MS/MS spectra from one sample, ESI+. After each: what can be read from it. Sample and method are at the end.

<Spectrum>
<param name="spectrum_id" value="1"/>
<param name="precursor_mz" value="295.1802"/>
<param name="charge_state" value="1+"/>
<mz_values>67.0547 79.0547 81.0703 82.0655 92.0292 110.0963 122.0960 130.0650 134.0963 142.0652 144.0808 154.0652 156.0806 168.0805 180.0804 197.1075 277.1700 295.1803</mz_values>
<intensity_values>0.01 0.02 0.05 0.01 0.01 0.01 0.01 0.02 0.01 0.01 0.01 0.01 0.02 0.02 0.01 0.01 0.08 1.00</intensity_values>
<assignment>"C5H7+" "C6H7+" "C6H9+" "C5H8N+" "" "C7H12N+" "" "C9H8N+" "C9H12N+" "C10H8N+" "C10H10N+" "C11H8N+" "C11H10N+" "C12H10N+" "C13H10N+" "" "C19H21N2+ (H2O lost)" "C19H23N2O+ precursor"</assignment>
</Spectrum>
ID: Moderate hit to cinchonine, C=CC1CN2CCC1CC2C(O)c1ccnc2ccccc12; C19H22N2O as [M+H]+. The formula is firmer than the structure. Belongs to Cinchona alkaloids. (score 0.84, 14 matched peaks).

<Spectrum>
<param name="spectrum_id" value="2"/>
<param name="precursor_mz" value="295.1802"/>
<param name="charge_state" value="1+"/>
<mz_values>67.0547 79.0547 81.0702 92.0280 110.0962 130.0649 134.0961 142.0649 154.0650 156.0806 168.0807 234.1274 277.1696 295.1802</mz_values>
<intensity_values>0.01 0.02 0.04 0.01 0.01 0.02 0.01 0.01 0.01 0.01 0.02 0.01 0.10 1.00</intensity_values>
<assignment>"" "C6H7+" "C6H9+" "" "C7H12N+" "C9H8N+" "C9H12N+" "" "C11H8N+" "C11H10N+" "C12H10N+" "C17H16N+ (C2H7NO lost)" "C19H21N2+ (H2O lost)" "C19H23N2O+ precursor"</assignment>
</Spectrum>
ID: Putatively cinchonine (C19H22N2O, [M+H]+): C=CC1CN2CCC1CC2C(O)c1ccnc2ccccc12. Compound class: Alkaloids and derivatives / Cinchona alkaloids. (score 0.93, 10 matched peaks).

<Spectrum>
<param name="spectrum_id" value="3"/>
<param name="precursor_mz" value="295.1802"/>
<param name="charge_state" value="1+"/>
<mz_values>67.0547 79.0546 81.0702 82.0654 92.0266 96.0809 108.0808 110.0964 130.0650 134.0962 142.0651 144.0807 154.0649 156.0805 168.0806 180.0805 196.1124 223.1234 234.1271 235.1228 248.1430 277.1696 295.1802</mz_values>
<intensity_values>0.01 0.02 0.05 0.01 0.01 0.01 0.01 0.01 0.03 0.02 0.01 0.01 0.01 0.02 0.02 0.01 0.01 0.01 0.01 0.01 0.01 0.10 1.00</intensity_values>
<assignment>"C5H7+" "C6H7+" "C6H9+" "C5H8N+" "" "C6H10N+" "C7H10N+" "C7H12N+" "C9H8N+" "C9H12N+" "C10H8N+" "C10H10N+" "C11H8N+" "C11H10N+" "C12H10N+" "C13H10N+" "" "" "C17H16N+ (C2H7NO lost)" "C16H15N2+ (C3H8O lost)" "" "C19H21N2+ (H2O lost)" "C19H23N2O+ precursor"</assignment>
</Spectrum>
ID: Level 2: cinchonine | C19H22N2O | [M+H]+ | C=CC1CN2CCC1CC2C(O)c1ccnc2ccccc12. Belongs to Alkaloids and derivatives > Cinchona alkaloids. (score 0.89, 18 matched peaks).

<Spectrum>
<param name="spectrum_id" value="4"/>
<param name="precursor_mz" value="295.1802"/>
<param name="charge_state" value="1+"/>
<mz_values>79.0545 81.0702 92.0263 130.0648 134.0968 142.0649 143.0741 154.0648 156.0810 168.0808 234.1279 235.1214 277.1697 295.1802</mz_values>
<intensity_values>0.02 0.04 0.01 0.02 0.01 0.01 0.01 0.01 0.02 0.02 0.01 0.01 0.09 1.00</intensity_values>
<assignment>"C6H7+" "C6H9+" "" "C9H8N+" "C9H12N+" "" "" "C11H8N+" "C11H10N+" "C12H10N+" "C17H16N+ (C2H7NO lost)" "" "C19H21N2+ (H2O lost)" "C19H23N2O+ precursor"</assignment>
</Spectrum>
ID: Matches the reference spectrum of cinchonine. Formula C19H22N2O, ion [M+H]+, structure c1cc(C(O)C2CC3CCN2CC3C=C)c2ccccc2n1. Class: Cinchona alkaloids. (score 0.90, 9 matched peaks).

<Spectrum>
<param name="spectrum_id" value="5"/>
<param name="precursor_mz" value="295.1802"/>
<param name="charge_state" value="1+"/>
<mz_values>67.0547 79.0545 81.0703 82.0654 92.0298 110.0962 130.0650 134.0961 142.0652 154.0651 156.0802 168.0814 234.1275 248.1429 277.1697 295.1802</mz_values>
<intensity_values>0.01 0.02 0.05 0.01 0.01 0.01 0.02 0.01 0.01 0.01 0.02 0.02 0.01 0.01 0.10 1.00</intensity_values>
<assignment>"" "C6H7+" "C6H9+" "" "" "C7H12N+" "C9H8N+" "C9H12N+" "" "C11H8N+" "C11H10N+" "C12H10N+" "C17H16N+ (C2H7NO lost)" "" "C19H21N2+ (H2O lost)" "C19H23N2O+ precursor"</assignment>
</Spectrum>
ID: Neutral formula C19H22N2O ([M+H]+); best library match cinchonine, SMILES C=CC1CN2CCC1CC2C(O)c1ccnc2ccccc12. Isomers are not excluded. Compound class: Alkaloids and derivatives / Cinchona alkaloids. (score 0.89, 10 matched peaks).

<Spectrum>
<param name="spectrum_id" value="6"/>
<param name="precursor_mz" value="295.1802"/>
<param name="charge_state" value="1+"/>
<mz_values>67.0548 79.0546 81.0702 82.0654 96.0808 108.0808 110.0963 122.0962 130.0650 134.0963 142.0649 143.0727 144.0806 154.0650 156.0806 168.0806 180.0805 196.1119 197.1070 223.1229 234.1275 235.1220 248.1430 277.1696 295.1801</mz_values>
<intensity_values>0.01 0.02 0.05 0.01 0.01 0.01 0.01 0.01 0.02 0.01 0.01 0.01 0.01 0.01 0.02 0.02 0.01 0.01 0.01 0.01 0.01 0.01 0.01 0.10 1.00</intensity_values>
<assignment>"C5H7+" "C6H7+" "C6H9+" "C5H8N+" "C6H10N+" "C7H10N+" "C7H12N+" "" "C9H8N+" "C9H12N+" "C10H8N+" "" "C10H10N+" "C11H8N+" "C11H10N+" "C12H10N+" "C13H10N+" "" "" "" "C17H16N+ (C2H7NO lost)" "C16H15N2+ (C3H8O lost)" "" "C19H21N2+ (H2O lost)" "C19H23N2O+ precursor"</assignment>
</Spectrum>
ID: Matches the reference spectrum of cinchonine. Formula C19H22N2O, ion [M+H]+, structure C=CC1CN2CCC1CC2C(O)c1ccnc2ccccc12. No standard was run, so an isomer is possible. (Cinchona alkaloids). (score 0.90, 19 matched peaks).

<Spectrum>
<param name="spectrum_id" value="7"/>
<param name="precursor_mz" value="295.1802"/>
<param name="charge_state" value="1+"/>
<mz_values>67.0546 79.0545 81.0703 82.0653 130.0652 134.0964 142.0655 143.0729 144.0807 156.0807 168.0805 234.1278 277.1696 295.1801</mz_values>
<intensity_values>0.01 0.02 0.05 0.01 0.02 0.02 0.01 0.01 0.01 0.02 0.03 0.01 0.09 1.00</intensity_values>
<assignment>"" "C6H7+" "C6H9+" "" "C9H8N+" "C9H12N+" "" "" "" "C11H10N+" "C12H10N+" "C17H16N+ (C2H7NO lost)" "C19H21N2+ (H2O lost)" "C19H23N2O+ precursor"</assignment>
</Spectrum>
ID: [M+H]+ of cinchonine (C19H22N2O); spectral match. c12ccccc1nccc2C(O)C1CC2CCN1CC2C=C No standard was run, so an isomer is possible. Compound class: Alkaloids and derivatives > Cinchona alkaloids. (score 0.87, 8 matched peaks).

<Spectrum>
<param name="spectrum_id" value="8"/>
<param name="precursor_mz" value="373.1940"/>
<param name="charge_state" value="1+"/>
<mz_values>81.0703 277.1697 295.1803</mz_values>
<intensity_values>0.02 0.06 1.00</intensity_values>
<assignment>"" "C19H21N2+ (C2H8O2S lost)" "C19H23N2O+ (C2H6OS lost)"</assignment>
</Spectrum>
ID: Formula only (level 4): C21H28N2O2S, [M+H]+.

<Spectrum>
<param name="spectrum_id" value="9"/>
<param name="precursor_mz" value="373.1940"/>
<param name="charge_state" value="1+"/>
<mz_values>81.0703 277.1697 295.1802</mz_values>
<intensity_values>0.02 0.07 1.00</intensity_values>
<assignment>"" "C19H21N2+ (C2H8O2S lost)" "C19H23N2O+ (C2H6OS lost)"</assignment>
</Spectrum>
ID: Ion C21H29N2O2S+; neutral C21H28N2O2S, RDBE 9; structure open.

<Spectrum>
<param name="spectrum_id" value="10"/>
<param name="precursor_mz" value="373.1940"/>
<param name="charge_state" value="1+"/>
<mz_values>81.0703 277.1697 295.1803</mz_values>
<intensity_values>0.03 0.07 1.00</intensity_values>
<assignment>"" "C19H21N2+ (C2H8O2S lost)" "C19H23N2O+ (C2H6OS lost)"</assignment>
</Spectrum>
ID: C21H29N2O2S+ fits the precursor and fragments; [M+H]+ of C21H28N2O2S. Structure not assigned.

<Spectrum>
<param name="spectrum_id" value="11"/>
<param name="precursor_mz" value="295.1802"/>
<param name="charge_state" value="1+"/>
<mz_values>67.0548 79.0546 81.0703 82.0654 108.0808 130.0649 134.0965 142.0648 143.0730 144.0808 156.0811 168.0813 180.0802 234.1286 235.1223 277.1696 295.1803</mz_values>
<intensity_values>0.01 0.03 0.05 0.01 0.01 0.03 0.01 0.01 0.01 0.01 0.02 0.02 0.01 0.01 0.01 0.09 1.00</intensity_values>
<assignment>"C5H7+" "C6H7+" "C6H9+" "C5H8N+" "C7H10N+" "C9H8N+" "C9H12N+" "C10H8N+" "" "C10H10N+" "C11H10N+" "C12H10N+" "C13H10N+" "C17H16N+ (C2H7NO lost)" "C16H15N2+ (C3H8O lost)" "C19H21N2+ (H2O lost)" "C19H23N2O+ precursor"</assignment>
</Spectrum>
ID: Neutral formula C19H22N2O ([M+H]+); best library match cinchonine, SMILES OC(c1ccnc2ccccc12)C1CC2CCN1CC2C=C. Class: Alkaloids and derivatives / Cinchona alkaloids. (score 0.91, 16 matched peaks) Co-elutes with scan 8, which gives this ion as a fragment: possibly formed in the source.

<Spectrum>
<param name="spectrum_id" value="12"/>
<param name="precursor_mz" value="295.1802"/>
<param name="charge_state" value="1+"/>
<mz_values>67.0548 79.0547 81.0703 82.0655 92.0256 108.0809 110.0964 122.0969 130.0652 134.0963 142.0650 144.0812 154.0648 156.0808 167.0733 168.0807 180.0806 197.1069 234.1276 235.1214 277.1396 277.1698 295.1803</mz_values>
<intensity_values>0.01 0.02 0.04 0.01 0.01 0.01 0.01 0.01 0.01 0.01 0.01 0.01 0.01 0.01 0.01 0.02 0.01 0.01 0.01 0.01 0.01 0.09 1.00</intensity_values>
<assignment>"C5H7+" "C6H7+" "C6H9+" "C5H8N+" "" "C7H10N+" "C7H12N+" "" "C9H8N+" "C9H12N+" "C10H8N+" "C10H10N+" "C11H8N+" "C11H10N+" "" "C12H10N+" "C13H10N+" "" "C17H16N+ (C2H7NO lost)" "" "" "C19H21N2+ (H2O lost)" "C19H23N2O+ precursor"</assignment>
</Spectrum>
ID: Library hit: cinchonine; C19H22N2O; [M+H]+; C=CC1CN2CCC1CC2C(O)c1ccnc2ccccc12. Compound class: Alkaloids and derivatives / Cinchona alkaloids. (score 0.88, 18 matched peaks) Possibly an in-source product of scan 8.
